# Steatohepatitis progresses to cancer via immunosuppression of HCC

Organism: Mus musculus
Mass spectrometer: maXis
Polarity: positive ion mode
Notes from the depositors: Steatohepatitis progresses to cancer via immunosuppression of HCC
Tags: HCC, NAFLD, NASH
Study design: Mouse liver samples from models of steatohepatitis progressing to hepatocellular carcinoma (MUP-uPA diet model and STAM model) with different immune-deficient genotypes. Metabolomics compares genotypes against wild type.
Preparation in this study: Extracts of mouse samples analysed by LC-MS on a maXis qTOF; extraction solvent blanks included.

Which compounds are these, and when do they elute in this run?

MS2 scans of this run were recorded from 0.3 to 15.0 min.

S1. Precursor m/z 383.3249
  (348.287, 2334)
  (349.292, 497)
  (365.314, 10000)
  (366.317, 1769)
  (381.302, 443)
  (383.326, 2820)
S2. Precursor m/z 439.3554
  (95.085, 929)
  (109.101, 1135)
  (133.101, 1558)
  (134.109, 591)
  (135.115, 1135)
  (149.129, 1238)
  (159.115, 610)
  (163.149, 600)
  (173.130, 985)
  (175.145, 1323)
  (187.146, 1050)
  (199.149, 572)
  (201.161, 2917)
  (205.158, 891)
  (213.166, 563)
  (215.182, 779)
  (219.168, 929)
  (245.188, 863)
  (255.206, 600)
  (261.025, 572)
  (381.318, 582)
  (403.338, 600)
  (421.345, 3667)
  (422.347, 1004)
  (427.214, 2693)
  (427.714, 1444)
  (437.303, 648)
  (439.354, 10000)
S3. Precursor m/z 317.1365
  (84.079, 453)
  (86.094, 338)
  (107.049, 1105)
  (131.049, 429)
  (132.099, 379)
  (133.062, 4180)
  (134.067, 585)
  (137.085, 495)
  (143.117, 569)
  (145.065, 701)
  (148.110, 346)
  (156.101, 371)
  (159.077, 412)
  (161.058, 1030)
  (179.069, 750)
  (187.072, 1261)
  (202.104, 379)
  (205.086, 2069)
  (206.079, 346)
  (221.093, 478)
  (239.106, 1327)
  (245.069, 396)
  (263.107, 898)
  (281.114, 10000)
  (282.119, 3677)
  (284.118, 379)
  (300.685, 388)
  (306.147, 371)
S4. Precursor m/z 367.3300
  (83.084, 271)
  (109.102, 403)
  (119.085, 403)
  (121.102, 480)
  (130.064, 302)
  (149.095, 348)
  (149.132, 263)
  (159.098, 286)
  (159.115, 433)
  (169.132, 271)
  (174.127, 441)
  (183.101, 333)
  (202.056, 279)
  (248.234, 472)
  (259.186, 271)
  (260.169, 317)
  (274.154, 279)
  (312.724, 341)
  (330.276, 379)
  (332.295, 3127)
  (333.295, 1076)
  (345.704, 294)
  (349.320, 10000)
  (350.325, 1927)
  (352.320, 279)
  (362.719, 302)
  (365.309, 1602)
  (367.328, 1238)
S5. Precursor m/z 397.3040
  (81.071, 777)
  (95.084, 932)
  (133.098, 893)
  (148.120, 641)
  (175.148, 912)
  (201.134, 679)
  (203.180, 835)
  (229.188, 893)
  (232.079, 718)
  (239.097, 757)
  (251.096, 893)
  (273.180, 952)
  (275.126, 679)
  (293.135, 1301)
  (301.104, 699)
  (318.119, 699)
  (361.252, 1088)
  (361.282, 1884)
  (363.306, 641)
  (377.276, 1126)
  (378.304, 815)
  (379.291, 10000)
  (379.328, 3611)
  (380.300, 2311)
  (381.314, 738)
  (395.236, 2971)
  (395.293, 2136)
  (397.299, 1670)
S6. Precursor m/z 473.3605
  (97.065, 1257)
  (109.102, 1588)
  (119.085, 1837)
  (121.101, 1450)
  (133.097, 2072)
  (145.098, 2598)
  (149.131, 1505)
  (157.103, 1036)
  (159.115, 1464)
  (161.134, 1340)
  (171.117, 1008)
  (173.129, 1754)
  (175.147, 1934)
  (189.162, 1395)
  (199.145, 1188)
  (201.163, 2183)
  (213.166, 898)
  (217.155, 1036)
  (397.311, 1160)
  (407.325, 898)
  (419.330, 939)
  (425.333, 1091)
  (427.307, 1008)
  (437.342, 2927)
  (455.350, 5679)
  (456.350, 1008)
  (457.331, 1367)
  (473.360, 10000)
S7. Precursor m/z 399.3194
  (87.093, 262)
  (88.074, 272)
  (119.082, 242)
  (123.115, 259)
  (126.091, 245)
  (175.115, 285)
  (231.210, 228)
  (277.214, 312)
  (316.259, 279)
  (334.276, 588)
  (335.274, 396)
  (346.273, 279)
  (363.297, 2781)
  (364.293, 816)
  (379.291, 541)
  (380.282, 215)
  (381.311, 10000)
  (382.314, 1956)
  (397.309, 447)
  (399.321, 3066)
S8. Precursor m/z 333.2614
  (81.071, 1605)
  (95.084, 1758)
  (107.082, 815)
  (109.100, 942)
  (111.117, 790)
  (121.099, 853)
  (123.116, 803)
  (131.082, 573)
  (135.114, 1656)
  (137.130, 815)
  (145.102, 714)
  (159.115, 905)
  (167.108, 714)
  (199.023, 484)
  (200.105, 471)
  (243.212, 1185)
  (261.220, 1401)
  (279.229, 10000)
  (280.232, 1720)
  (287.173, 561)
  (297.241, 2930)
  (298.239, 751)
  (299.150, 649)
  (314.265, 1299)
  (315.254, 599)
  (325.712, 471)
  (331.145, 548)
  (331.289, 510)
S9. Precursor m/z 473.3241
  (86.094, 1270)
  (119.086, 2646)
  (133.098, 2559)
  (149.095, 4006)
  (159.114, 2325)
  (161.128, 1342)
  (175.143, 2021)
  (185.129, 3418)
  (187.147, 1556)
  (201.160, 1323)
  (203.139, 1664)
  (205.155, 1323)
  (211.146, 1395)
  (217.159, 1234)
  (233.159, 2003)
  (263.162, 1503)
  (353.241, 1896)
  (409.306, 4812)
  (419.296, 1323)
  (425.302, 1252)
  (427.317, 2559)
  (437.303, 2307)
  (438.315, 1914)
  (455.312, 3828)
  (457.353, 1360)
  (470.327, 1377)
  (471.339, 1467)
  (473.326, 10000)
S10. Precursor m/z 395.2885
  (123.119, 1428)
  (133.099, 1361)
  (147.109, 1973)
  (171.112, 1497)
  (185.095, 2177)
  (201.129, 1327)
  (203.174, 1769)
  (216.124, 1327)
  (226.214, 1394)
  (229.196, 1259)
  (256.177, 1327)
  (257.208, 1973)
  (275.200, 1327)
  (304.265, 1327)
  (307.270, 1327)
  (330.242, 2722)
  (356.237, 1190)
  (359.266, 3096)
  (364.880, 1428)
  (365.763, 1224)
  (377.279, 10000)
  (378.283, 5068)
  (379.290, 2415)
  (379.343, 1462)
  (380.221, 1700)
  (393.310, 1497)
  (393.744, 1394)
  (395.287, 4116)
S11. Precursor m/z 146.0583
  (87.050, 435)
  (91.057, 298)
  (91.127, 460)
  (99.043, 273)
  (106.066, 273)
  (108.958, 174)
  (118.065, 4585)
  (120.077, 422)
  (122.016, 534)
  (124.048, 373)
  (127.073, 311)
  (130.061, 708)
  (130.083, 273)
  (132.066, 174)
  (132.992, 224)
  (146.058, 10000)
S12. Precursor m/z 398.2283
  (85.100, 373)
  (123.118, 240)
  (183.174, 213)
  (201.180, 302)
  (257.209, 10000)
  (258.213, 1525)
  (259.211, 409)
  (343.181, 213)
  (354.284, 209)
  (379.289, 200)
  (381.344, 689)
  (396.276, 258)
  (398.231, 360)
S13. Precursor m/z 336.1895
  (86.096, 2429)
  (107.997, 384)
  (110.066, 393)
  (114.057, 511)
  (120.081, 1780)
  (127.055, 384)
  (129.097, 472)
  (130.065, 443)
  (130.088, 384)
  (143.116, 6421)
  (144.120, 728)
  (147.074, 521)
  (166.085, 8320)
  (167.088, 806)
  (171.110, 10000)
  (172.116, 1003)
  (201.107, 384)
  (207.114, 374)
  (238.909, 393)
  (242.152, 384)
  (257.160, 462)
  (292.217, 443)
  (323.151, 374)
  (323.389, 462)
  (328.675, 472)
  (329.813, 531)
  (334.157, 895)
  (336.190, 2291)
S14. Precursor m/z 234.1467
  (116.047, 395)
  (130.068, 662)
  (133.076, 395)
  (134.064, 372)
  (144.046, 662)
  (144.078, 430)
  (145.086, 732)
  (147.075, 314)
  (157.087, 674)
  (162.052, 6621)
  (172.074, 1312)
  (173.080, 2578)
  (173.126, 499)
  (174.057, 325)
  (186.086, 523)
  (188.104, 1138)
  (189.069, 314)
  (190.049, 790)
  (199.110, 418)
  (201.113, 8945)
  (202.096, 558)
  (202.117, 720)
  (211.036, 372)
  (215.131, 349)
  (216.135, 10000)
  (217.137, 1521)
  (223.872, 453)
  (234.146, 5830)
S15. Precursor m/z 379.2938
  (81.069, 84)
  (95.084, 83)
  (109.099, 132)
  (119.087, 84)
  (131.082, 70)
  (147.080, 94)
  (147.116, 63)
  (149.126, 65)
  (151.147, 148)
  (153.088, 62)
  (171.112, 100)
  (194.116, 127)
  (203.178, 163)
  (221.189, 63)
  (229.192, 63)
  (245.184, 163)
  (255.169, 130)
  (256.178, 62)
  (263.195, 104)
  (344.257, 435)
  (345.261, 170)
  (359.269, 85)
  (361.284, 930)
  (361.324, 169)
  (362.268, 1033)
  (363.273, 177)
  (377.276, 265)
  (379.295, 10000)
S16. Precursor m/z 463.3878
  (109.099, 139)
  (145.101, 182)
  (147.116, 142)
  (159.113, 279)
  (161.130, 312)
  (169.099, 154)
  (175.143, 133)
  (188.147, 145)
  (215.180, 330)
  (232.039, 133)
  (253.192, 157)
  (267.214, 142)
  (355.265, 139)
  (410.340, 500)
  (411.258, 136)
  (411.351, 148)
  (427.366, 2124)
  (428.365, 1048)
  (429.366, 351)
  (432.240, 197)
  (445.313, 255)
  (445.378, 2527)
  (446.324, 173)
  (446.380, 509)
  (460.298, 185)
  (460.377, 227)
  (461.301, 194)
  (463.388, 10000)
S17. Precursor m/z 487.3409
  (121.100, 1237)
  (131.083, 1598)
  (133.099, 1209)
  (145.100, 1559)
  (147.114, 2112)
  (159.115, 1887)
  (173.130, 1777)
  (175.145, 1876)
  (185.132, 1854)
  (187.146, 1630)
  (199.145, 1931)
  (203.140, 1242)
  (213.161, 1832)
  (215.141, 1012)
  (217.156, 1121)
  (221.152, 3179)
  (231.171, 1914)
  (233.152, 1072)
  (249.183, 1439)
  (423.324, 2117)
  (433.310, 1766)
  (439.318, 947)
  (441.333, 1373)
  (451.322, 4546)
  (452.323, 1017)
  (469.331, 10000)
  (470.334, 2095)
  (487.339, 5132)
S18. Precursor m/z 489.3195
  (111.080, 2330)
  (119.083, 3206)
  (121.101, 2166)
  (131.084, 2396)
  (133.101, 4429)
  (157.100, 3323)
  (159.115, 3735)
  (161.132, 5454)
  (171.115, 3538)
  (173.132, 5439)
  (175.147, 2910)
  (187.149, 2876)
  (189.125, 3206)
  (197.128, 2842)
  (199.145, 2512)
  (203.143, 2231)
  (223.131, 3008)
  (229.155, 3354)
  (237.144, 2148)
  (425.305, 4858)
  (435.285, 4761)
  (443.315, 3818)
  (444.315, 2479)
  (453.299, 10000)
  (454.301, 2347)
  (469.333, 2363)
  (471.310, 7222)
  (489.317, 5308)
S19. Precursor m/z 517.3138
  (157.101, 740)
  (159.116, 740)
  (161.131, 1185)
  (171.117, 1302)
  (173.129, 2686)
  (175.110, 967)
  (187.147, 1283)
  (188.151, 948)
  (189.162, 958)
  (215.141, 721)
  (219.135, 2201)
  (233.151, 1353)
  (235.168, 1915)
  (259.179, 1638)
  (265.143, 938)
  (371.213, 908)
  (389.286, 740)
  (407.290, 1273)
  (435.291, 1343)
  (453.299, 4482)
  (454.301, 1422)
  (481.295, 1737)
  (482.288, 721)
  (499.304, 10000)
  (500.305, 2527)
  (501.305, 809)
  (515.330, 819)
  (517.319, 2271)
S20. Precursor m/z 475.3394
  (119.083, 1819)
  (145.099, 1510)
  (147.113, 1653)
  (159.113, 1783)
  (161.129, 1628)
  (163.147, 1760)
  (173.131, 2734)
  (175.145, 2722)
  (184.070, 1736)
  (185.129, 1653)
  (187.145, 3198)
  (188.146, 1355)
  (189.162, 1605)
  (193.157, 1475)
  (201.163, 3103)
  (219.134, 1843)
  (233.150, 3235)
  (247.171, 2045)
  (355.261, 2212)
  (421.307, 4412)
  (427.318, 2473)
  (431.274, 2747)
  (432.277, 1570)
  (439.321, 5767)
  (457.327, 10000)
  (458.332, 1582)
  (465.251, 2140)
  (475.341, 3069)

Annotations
S1 (383.3249): Ion C22H43N2O3+, likely [M+H]+ of C22H42N2O3; structure open. Observed at 5.2 min.
Fragment ions: 348.287: C22H38NO2+ loss of H2O + NH3; 365.314: C22H41N2O2+ loss of H2O; 383.326: C22H43N2O3+ precursor
S2 (439.3554): Composition C30H47O2+; not identified further. Observed at 6.0 min.
Fragment ions: 95.085: C7H11+; 109.101: C8H13+; 133.101: C10H13+; 135.115: C10H15+; 159.115: C12H15+; 173.130: C13H17+; 175.145: C13H19+; 187.146: C14H19+; 201.161: C15H21+; 205.158: C14H21O+; 245.188: C17H25O+; 421.345: C30H45O+ loss of H2O; 439.354: C30H47O2+ precursor
S3 (317.1365): Ion C18H21O5+, likely [M+H]+ of C18H20O5; structure open. Observed at 3.2 min.
Fragment ions: 107.049: C7H7O+; 131.049: C9H7O+; 133.062: C9H9O+; 145.065: C10H9O+; 161.058: C10H9O2+; 179.069: C10H11O3+; 187.072: C12H11O2+; 205.086: C12H13O3+; 221.093: C16H13O+ loss of C2H8O4; 239.106: C16H15O2+ loss of C2H6O3; 263.107: C18H15O2+ loss of 3 H2O; 281.114: C18H17O3+ loss of 2 H2O
S4 (367.3300): Ion formula probably C22H43N2O2+. Observed at 6.0 min.
Fragment ions: 119.085: C9H11+; 121.102: C9H13+; 159.115: C12H15+; 174.127: C12H16N+; 248.234: C17H30N+; 332.295: C22H38NO+ loss of H2O + NH3; 349.320: C22H41N2O+ loss of H2O; 367.328: C22H43N2O2+ precursor
S5 (397.3040): Composition C22H41N2O4+; not identified further. Observed at 5.2 min.
Fragment ions: 95.084: C7H11+; 175.148: C13H19+; 203.180: C15H23+; 229.188: C12H25N2O2+; 273.180: C13H25N2O4+; 361.282: C22H37N2O2+ loss of 2 H2O; 379.291: C22H39N2O3+ loss of H2O; 397.299: C22H41N2O4+ precursor
S6 (473.3605): Composition C30H49O4+; not identified further. Observed at 5.7 min.
Fragment ions: 97.065: C6H9O+; 109.102: C8H13+; 119.085: C9H11+; 121.101: C9H13+; 145.098: C11H13+; 149.131: C11H17+; 159.115: C12H15+; 173.129: C13H17+; 175.147: C13H19+; 189.162: C14H21+; 199.145: C15H19+; 201.163: C15H21+; 217.155: C15H21O+; 407.325: C29H43O+ loss of CH6O3; 419.330: C30H43O+ loss of 3 H2O; 437.342: C30H45O2+ loss of 2 H2O; 455.350: C30H47O3+ loss of H2O; 457.331: C29H45O4+ loss of CH4; 473.360: C30H49O4+ precursor
Ranked candidates for C30H48O4 [M+H]+: CC1(C)CCC23COC4(C=CC5C6(C)CCC(O)C(C)(CO)C6CCC5(C)C4(C)CC2O)C3C1 8%; Lycernuic ketone c, CC12CCC3C(C)(CO)C(O)CCC3(C)C1CCC1C(=CC(=O)C3C(C)(C)C(O)CCC13C)C2 3%; not listed 89%
S7 (399.3194): Ion C22H43N2O4+, likely [M+H]+ of C22H42N2O4; structure open. Observed at 5.1 min.
Fragment ions: 363.297: C22H39N2O2+ loss of 2 H2O; 381.311: C22H41N2O3+ loss of H2O; 399.321: C22H43N2O4+ precursor
S8 (333.2614): Ion C18H37O5+, likely [M+H]+ of C18H36O5; structure open. Class: Fatty Acyls. Observed at 4.8 min.
Fragment ions: 81.071: C6H9+; 95.084: C7H11+; 109.100: C8H13+; 111.117: C8H15+; 121.099: C9H13+; 123.116: C9H15+; 159.115: C12H15+; 261.220: C18H29O+ loss of H8O4; 279.229: C18H31O2+ loss of 3 H2O; 297.241: C18H33O3+ loss of 2 H2O; 315.254: C18H35O4+ loss of H2O
S9 (473.3241): Composition C29H45O5+; not identified further. Observed at 5.5 min.
Fragment ions: 119.086: C9H11+; 149.095: C10H13O+; 159.114: C12H15+; 187.147: C14H19+; 201.160: C15H21+; 211.146: C16H19+; 263.162: C16H23O3+; 353.241: C24H33O2+; 409.306: C28H41O2+ loss of CH2O2 + H2O; 425.302: C28H41O3+ loss of CH4O2; 427.317: C28H43O3+ loss of CH2O2; 437.303: C29H41O3+ loss of 2 H2O; 455.312: C29H43O4+ loss of H2O; 473.326: C29H45O5+ precursor
S10 (395.2885): Ion formula probably C22H39N2O4+. Observed at 5.8 min.
Fragment ions: 133.099: C10H13+; 171.112: C8H15N2O2+; 185.095: C13H13O+; 203.174: C10H23N2O2+; 226.214: C14H28NO+; 229.196: C17H25+; 257.208: C15H29O3+; 275.200: C18H27O2+; 307.270: C19H35N2O+ loss of C3H4O3; 330.242: C21H32NO2+ loss of CH7NO2; 359.266: C22H35N2O2+ loss of 2 H2O; 377.279: C22H37N2O3+ loss of H2O; 395.287: C22H39N2O4+ precursor
S11 (146.0583): Composition C9H8NO+; not identified further. Observed at 3.0 min.
Fragment ions: 118.065: C8H8N+ loss of CO; 146.058: C9H8NO+ precursor
S12 (398.2283): lysophosphatidylethanolamine; LPE 12:0; C17H36NO7P; [M+H]+. Branching and the place of the chain on the backbone are not determined. Observed at 5.6 min.
Fragment ions: 257.209: C15H29O3+; 398.231: C17H37NO7P+ precursor
S13 (336.1895): Ion C17H26N3O4+, likely [M+H]+ of C17H25N3O4; structure open. Observed at 3.0 min.
Fragment ions: 86.096: C5H12N+; 120.081: C8H10N+; 130.065: C9H8N+; 143.116: C7H15N2O+; 147.074: C5H11N2O3+; 166.085: C9H12NO2+; 171.110: C8H15N2O2+; 336.190: C17H26N3O4+ precursor
Ranked candidates for C17H25N3O4 [M+H]+: Gly-Leu-Phe, CC(C)CC(NC(=O)CN)C(=O)NC(Cc1ccccc1)C(=O)O 30%; Gly-Ile-Phe, CCC(C)C(NC(=O)CN)C(=O)NC(Cc1ccccc1)C(=O)O 7%; not listed 63%
S14 (234.1467): Composition C14H20NO2+; not identified further. Class: Indoles and derivatives. Observed at 3.2 min.
Fragment ions: 144.078: C10H10N+ loss of C4H10O2; 162.052: C9H8NO2+ loss of C5H12; 172.074: C11H10NO+ loss of C3H10O; 188.104: C12H14NO+ loss of C2H6O; 199.110: C14H15O+ loss of H2O + NH3; 216.135: C14H18NO+ loss of H2O; 234.146: C14H20NO2+ precursor
S15 (379.2938): Ion formula probably C22H39N2O3+. Observed at 4.9 min.
Fragment ions: 81.069: C6H9+; 95.084: C7H11+; 109.099: C8H13+; 131.082: C5H11N2O2+; 147.080: C10H11O+; 147.116: C11H15+; 149.126: C6H17N2O2+; 151.147: C11H19+; 171.112: C8H15N2O2+; 194.116: C11H16NO2+; 203.178: C15H23+; 221.189: C15H25O+; 229.192: C17H25+; 245.184: C12H25N2O3+; 255.169: C13H23N2O3+; 344.257: C22H34NO2+ loss of H2O + NH3; 361.284: C22H37N2O2+ loss of H2O; 362.268: C22H36NO3+ loss of NH3; 379.295: C22H39N2O3+ precursor
S16 (463.3878): Ion C28H51N2O3+, likely [M+H]+ of C28H50N2O3; structure open. Class: Steroids and steroid derivatives. Observed at 5.1 min.
Fragment ions: 109.099: C8H13+; 145.101: C11H13+; 147.116: C11H15+; 161.130: C12H17+; 169.099: C13H13+; 175.143: C8H19N2O2+; 410.340: C28H44NO+ loss of 2 H2O + NH3; 411.351: C24H47N2O3+ loss of C4H4; 427.366: C28H47N2O+ loss of 2 H2O; 445.378: C28H49N2O2+ loss of H2O; 463.388: C28H51N2O3+ precursor
S17 (487.3409): Composition C30H47O5+; not identified further. Observed at 5.0 min.
Fragment ions: 121.100: C9H13+; 131.083: C10H11+; 133.099: C10H13+; 145.100: C11H13+; 147.114: C11H15+; 159.115: C12H15+; 173.130: C13H17+; 175.145: C13H19+; 185.132: C14H17+; 187.146: C14H19+; 199.145: C15H19+; 203.140: C14H19O+; 213.161: C16H21+; 215.141: C15H19O+; 217.156: C15H21O+; 221.152: C14H21O2+; 231.171: C16H23O+; 233.152: C15H21O2+; 249.183: C16H25O2+; 423.324: C29H43O2+ loss of CH2O2 + H2O; 433.310: C30H41O2+ loss of 3 H2O; 439.318: C29H43O3+ loss of CH4O2; 441.333: C29H45O3+ loss of CH2O2; 451.322: C30H43O3+ loss of 2 H2O; 469.331: C30H45O4+ loss of H2O; 487.339: C30H47O5+ precursor
S18 (489.3195): Level 4: C29H45O6+. Observed at 4.6 min.
Fragment ions: 111.080: C7H11O+; 119.083: C9H11+; 121.101: C9H13+; 131.084: C10H11+; 133.101: C10H13+; 157.100: C12H13+; 159.115: C12H15+; 161.132: C12H17+; 171.115: C13H15+; 173.132: C13H17+; 175.147: C13H19+; 189.125: C13H17O+; 199.145: C15H19+; 203.143: C14H19O+; 223.131: C13H19O3+; 229.155: C16H21O+; 237.144: C14H21O3+; 425.305: C28H41O3+ loss of CH2O2 + H2O; 435.285: C29H39O3+ loss of 3 H2O; 443.315: C28H43O4+ loss of CH2O2; 453.299: C29H41O4+ loss of 2 H2O; 471.310: C29H43O5+ loss of H2O; 489.317: C29H45O6+ precursor
S19 (517.3138): Ion C30H45O7+, likely [M+H]+ of C30H44O7; structure open. Observed at 5.3 min.
Fragment ions: 157.101: C12H13+; 159.116: C12H15+; 161.131: C12H17+; 171.117: C13H15+; 173.129: C13H17+; 175.110: C12H15O+; 187.147: C14H19+; 189.162: C14H21+; 215.141: C15H19O+; 219.135: C14H19O2+; 233.151: C15H21O2+; 235.168: C15H23O2+; 265.143: C15H21O4+; 407.290: C28H39O2+; 453.299: C29H41O4+ loss of CH2O2 + H2O; 481.295: C30H41O5+ loss of 2 H2O; 499.304: C30H43O6+ loss of H2O
S20 (475.3394): Composition C29H47O5+; not identified further. Observed at 5.7 min.
Fragment ions: 119.083: C9H11+; 145.099: C11H13+; 163.147: C12H19+; 173.131: C13H17+; 175.145: C13H19+; 185.129: C14H17+; 187.145: C14H19+; 189.162: C14H21+; 193.157: C13H21O+; 201.163: C15H21+; 219.134: C14H19O2+; 233.150: C15H21O2+; 355.261: C24H35O2+; 421.307: C29H41O2+ loss of 3 H2O; 427.318: C28H43O3+ loss of CH4O2; 431.274: C26H39O5+ loss of C3H8; 439.321: C29H43O3+ loss of 2 H2O; 457.327: C29H45O4+ loss of H2O; 475.341: C29H47O5+ precursor
